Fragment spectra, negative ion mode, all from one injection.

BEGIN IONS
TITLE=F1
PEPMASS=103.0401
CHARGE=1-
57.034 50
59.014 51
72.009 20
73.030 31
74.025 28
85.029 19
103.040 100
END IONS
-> Composition C4H7O3-; not identified further. RT 92 s. CE 40.
Annotated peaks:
- 103.040 C4H7O3- (precursor)
- 85.029 C4H5O2- (H2O lost)
- 73.030 C3H5O2- (CH2O lost)
- 59.014 C2H3O2- (C2H4O lost)
- 57.034 C3H5O- (CH2O2 lost)

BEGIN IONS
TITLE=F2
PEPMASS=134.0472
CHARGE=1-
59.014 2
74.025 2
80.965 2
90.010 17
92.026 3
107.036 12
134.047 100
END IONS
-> Composition C5H4N5-; not identified further. RT 101 s. CE 40.
Annotated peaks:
- 134.047 C5H4N5- (precursor)
- 107.036 C4H3N4- (HCN lost)
- 92.026 C4H2N3- (CH2N2 lost)
- 90.010 C4N3- (CH4N2 lost)

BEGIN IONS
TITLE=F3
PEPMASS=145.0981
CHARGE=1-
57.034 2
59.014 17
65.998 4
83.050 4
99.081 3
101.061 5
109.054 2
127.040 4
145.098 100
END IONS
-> Composition C6H13N2O2-; not identified further. RT 123 s. CE 40.
Annotated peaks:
- 145.098 C6H13N2O2- (precursor)
- 109.054 C6H7NO-•
- 101.061 C5H9O2- (CH4N2 lost)
- 83.050 C5H7O- (CH6N2O lost)
- 65.998 C3NO- (C3H13NO lost)
- 59.014 C2H3O2- (C4H10N2 lost)
- 57.034 C3H5O- (C3H8N2O lost)

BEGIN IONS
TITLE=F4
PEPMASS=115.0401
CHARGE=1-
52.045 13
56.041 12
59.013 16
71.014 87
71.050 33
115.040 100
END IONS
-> Composition C5H7O3-; not identified further. RT 127 s. CE 40.
Annotated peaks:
- 115.040 C5H7O3- (precursor)
- 71.050 C4H7O- (CO2 lost)
- 71.014 C3H3O2- (C2H4O lost)
- 59.013 C2H3O2- (C3H4O lost)

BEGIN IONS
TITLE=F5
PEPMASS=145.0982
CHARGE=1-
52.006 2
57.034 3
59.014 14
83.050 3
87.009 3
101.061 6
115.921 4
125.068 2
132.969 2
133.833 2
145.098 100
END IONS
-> Composition C6H13N2O2-; not identified further. RT 88 s. CE 40.
Annotated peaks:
- 145.098 C6H13N2O2- (precursor)
- 101.061 C5H9O2- (CH4N2 lost)
- 83.050 C5H7O- (CH6N2O lost)
- 59.014 C2H3O2- (C4H10N2 lost)
- 57.034 C3H5O- (C3H8N2O lost)
- 52.006 C2N2-•

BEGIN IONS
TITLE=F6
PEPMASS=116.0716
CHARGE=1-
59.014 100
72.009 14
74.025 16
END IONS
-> Composition C5H10NO2-; not identified further. Class: Carboxylic acids and derivatives. RT 122 s. CE 40.
Annotated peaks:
- 74.025 C2H4NO2- (C3H6 lost)
- 72.009 C2H2NO2- (C3H8 lost)
- 59.014 C2H3O2- (C3H7N lost)

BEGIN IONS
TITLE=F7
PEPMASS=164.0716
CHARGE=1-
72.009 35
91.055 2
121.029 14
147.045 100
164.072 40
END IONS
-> Phenylalanine, NC(Cc1ccccc1)C(=O)O or a close isomer (C9H11NO2, [M-H]-). Class: Carboxylic acids and derivatives. RT 98 s. CE 40.
Annotated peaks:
- 164.072 C9H10NO2- (precursor)
- 147.045 C9H7O2- (NH3 lost)
- 121.029 C7H5O2- (C2H5N lost)
- 72.009 C2H2NO2- (C7H8 lost)
Structure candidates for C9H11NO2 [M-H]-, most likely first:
- Phenylalanine, NC(Cc1ccccc1)C(=O)O: 0.48
- something else: 0.52

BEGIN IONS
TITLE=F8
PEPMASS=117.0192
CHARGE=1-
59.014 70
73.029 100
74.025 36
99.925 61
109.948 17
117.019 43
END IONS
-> Composition C4H5O4-; not identified further. RT 115 s. CE 40.
Annotated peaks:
- 117.019 C4H5O4- (precursor)
- 73.029 C3H5O2- (CO2 lost)
- 59.014 C2H3O2- (C2H2O2 lost)

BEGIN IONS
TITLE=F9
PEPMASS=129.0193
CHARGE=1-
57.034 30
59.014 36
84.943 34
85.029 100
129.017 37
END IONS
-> Composition C5H5O4-; not identified further. RT 82 s. CE 40.
Annotated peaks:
- 85.029 C4H5O2- (CO2 lost)
- 59.014 C2H3O2- (C3H2O2 lost)
- 57.034 C3H5O- (C2O3 lost)

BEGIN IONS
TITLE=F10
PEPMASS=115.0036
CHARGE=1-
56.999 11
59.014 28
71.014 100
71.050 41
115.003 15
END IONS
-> Composition C4H3O4-; not identified further. RT 105 s. CE 40.
Annotated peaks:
- 115.003 C4H3O4- (precursor)
- 71.014 C3H3O2- (CO2 lost)
- 59.014 C2H3O2- (C2O2 lost)
- 56.999 C2HO2- (C2H2O2 lost)

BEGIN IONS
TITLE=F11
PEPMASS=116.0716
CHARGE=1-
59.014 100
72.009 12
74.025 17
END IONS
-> Composition C5H10NO2-; not identified further. Class: Carboxylic acids and derivatives. RT 110 s. CE 40.
Annotated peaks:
- 74.025 C2H4NO2- (C3H6 lost)
- 72.009 C2H2NO2- (C3H8 lost)
- 59.014 C2H3O2- (C3H7N lost)

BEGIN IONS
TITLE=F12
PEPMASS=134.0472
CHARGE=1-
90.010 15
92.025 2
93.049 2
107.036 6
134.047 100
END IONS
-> Composition C5H4N5-; not identified further. RT 89 s. CE 40.
Annotated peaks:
- 134.047 C5H4N5- (precursor)
- 107.036 C4H3N4- (HCN lost)
- 92.025 C4H2N3- (CH2N2 lost)
- 90.010 C4N3- (CH4N2 lost)

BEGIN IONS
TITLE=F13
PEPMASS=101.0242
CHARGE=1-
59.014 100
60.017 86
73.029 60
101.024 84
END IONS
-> Composition C4H5O3-; not identified further. RT 92 s. CE 40.
Annotated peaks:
- 101.024 C4H5O3- (precursor)
- 73.029 C3H5O2- (CO lost)
- 59.014 C2H3O2- (C2H2O lost)

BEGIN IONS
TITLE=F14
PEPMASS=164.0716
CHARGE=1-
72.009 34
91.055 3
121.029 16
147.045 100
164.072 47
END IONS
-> Phenylalanine, NC(Cc1ccccc1)C(=O)O or a close isomer (C9H11NO2, [M-H]-). Class: Carboxylic acids and derivatives. RT 86 s. CE 40.
Annotated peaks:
- 164.072 C9H10NO2- (precursor)
- 147.045 C9H7O2- (NH3 lost)
- 121.029 C7H5O2- (C2H5N lost)
- 72.009 C2H2NO2- (C7H8 lost)
Structure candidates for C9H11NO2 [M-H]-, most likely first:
- Phenylalanine, NC(Cc1ccccc1)C(=O)O: 0.48
- something else: 0.52

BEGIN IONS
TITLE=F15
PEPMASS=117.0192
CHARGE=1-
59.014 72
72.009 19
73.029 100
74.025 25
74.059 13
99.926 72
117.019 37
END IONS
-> Composition C4H5O4-; not identified further. RT 82 s. CE 40.
Annotated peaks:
- 117.019 C4H5O4- (precursor)
- 73.029 C3H5O2- (CO2 lost)
- 59.014 C2H3O2- (C2H2O2 lost)

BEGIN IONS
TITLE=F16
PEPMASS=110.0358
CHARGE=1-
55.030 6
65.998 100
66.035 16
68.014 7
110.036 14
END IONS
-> Ion C4H4N3O-, likely [M-H]- of C4H5N3O; structure open. RT 92 s. CE 40.
Annotated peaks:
- 110.036 C4H4N3O- (precursor)
- 68.014 C3H2NO- (CH2N2 lost)
- 65.998 C3NO- (CH4N2 lost)
- 55.030 C2H3N2- (C2HNO lost)
Structure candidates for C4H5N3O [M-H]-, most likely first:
- 5-amino-1H-pyridazin-4-one, Nc1c[nH]ncc1=O: 0.06
- 4-amino-1H-pyrimidin-6-one, Nc1cc(=O)[nH]cn1: 0.05
- something else: 0.89

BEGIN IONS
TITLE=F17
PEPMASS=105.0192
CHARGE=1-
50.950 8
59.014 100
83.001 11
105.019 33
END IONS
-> Composition C3H5O4-; not identified further. RT 110 s. CE 40.
Annotated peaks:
- 105.019 C3H5O4- (precursor)
- 59.014 C2H3O2- (CH2O2 lost)

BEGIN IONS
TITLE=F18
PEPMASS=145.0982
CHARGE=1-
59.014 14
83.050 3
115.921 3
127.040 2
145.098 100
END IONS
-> Composition C6H13N2O2-; not identified further. RT 112 s. CE 40.
Annotated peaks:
- 145.098 C6H13N2O2- (precursor)
- 83.050 C5H7O- (CH6N2O lost)
- 59.014 C2H3O2- (C4H10N2 lost)

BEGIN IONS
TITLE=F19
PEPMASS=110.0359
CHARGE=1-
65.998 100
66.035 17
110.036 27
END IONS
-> Ion C4H4N3O-, likely [M-H]- of C4H5N3O; structure open. RT 104 s. CE 40.
Annotated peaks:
- 110.036 C4H4N3O- (precursor)
- 65.998 C3NO- (CH4N2 lost)
Structure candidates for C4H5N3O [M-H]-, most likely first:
- 5-amino-1H-pyridazin-4-one, Nc1c[nH]ncc1=O: 0.06
- 4-amino-1H-pyrimidin-6-one, Nc1cc(=O)[nH]cn1: 0.05
- something else: 0.89

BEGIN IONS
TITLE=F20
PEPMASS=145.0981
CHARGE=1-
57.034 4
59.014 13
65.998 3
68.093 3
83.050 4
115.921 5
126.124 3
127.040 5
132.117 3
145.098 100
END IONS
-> Composition C6H13N2O2-; not identified further. RT 100 s. CE 40.
Annotated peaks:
- 145.098 C6H13N2O2- (precursor)
- 83.050 C5H7O- (CH6N2O lost)
- 65.998 C3NO- (C3H13NO lost)
- 59.014 C2H3O2- (C4H10N2 lost)
- 57.034 C3H5O- (C3H8N2O lost)

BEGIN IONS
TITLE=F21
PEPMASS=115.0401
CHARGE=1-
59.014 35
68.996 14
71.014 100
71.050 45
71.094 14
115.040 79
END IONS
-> Composition C5H7O3-; not identified further. RT 103 s. CE 40.
Annotated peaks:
- 115.040 C5H7O3- (precursor)
- 71.050 C4H7O- (CO2 lost)
- 71.014 C3H3O2- (C2H4O lost)
- 59.014 C2H3O2- (C3H4O lost)

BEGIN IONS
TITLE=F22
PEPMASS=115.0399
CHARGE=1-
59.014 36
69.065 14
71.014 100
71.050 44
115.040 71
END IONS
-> Composition C5H7O3-; not identified further. RT 115 s. CE 40.
Annotated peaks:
- 115.040 C5H7O3- (precursor)
- 71.050 C4H7O- (CO2 lost)
- 71.014 C3H3O2- (C2H4O lost)
- 59.014 C2H3O2- (C3H4O lost)

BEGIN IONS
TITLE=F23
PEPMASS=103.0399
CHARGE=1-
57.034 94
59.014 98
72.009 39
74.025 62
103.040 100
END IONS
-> Composition C4H7O3-; not identified further. RT 115 s. CE 40.
Annotated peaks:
- 103.040 C4H7O3- (precursor)
- 59.014 C2H3O2- (C2H4O lost)
- 57.034 C3H5O- (CH2O2 lost)

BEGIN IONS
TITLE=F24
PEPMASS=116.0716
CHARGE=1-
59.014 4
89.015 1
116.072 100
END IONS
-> Composition C5H10NO2-; not identified further. Class: Carboxylic acids and derivatives. RT 84 s. CE 40.
Annotated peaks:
- 116.072 C5H10NO2- (precursor)
- 59.014 C2H3O2- (C3H7N lost)

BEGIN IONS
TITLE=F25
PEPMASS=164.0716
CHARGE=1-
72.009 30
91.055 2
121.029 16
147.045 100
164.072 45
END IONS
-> Phenylalanine, NC(Cc1ccccc1)C(=O)O or a close isomer (C9H11NO2, [M-H]-). RT 109 s. CE 40.
Annotated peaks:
- 164.072 C9H10NO2- (precursor)
- 147.045 C9H7O2- (NH3 lost)
- 121.029 C7H5O2- (C2H5N lost)
- 72.009 C2H2NO2- (C7H8 lost)
Structure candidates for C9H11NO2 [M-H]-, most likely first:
- Phenylalanine, NC(Cc1ccccc1)C(=O)O: 0.48
- something else: 0.52

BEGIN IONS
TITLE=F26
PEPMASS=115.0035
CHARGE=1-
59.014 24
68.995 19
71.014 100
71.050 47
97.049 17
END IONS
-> Composition C4H3O4-; not identified further. RT 94 s. CE 40.
Annotated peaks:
- 71.014 C3H3O2- (CO2 lost)
- 59.014 C2H3O2- (C2O2 lost)

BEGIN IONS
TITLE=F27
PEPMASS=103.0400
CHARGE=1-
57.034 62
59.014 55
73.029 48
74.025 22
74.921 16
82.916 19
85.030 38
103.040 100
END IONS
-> Composition C4H7O3-; not identified further. RT 103 s. CE 40.
Annotated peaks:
- 103.040 C4H7O3- (precursor)
- 85.030 C4H5O2- (H2O lost)
- 73.029 C3H5O2- (CH2O lost)
- 59.014 C2H3O2- (C2H4O lost)
- 57.034 C3H5O- (CH2O2 lost)

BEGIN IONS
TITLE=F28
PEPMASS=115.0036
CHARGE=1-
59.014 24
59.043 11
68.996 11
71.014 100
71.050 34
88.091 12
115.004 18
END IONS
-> Composition C4H3O4-; not identified further. RT 117 s. CE 40.
Annotated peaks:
- 115.004 C4H3O4- (precursor)
- 71.014 C3H3O2- (CO2 lost)
- 59.014 C2H3O2- (C2O2 lost)

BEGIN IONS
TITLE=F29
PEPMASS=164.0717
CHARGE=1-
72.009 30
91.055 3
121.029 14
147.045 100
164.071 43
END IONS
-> Phenylalanine, NC(Cc1ccccc1)C(=O)O or a close isomer (C9H11NO2, [M-H]-). Class: Carboxylic acids and derivatives. RT 121 s. CE 40.
Annotated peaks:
- 164.071 C9H10NO2- (precursor)
- 147.045 C9H7O2- (NH3 lost)
- 121.029 C7H5O2- (C2H5N lost)
- 72.009 C2H2NO2- (C7H8 lost)
Structure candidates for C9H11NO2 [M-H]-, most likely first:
- Phenylalanine, NC(Cc1ccccc1)C(=O)O: 0.48
- something else: 0.52

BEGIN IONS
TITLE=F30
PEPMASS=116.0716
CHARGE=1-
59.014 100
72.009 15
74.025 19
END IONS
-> Composition C5H10NO2-; not identified further. Class: Carboxylic acids and derivatives. RT 86 s. CE 40.
Annotated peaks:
- 74.025 C2H4NO2- (C3H6 lost)
- 72.009 C2H2NO2- (C3H8 lost)
- 59.014 C2H3O2- (C3H7N lost)

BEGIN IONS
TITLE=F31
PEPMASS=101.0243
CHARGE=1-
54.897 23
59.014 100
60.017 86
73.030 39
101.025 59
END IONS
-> Composition C4H5O3-; not identified further. RT 106 s. CE 40.
Annotated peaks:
- 101.025 C4H5O3- (precursor)
- 73.030 C3H5O2- (CO lost)
- 59.014 C2H3O2- (C2H2O lost)

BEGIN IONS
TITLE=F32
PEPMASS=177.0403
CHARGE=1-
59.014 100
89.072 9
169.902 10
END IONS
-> Composition C6H9O6-; not identified further. RT 106 s. CE 40.
Annotated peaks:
- 59.014 C2H3O2- (C4H6O4 lost)

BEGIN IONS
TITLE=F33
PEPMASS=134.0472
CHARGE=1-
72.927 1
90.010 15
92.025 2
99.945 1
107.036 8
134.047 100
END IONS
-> Composition C5H4N5-; not identified further. RT 113 s. CE 40.
Annotated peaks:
- 134.047 C5H4N5- (precursor)
- 107.036 C4H3N4- (HCN lost)
- 92.025 C4H2N3- (CH2N2 lost)
- 90.010 C4N3- (CH4N2 lost)

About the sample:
Species named by the depositors: Homo sapiens
Mass spectrometer: Thermo Q Exactive Plus Orbitrap
This injection: material: Brain; chromatography: HILIC; Water''s Xbridge amide (100 x 3mm, 3.5 um)
Dataset: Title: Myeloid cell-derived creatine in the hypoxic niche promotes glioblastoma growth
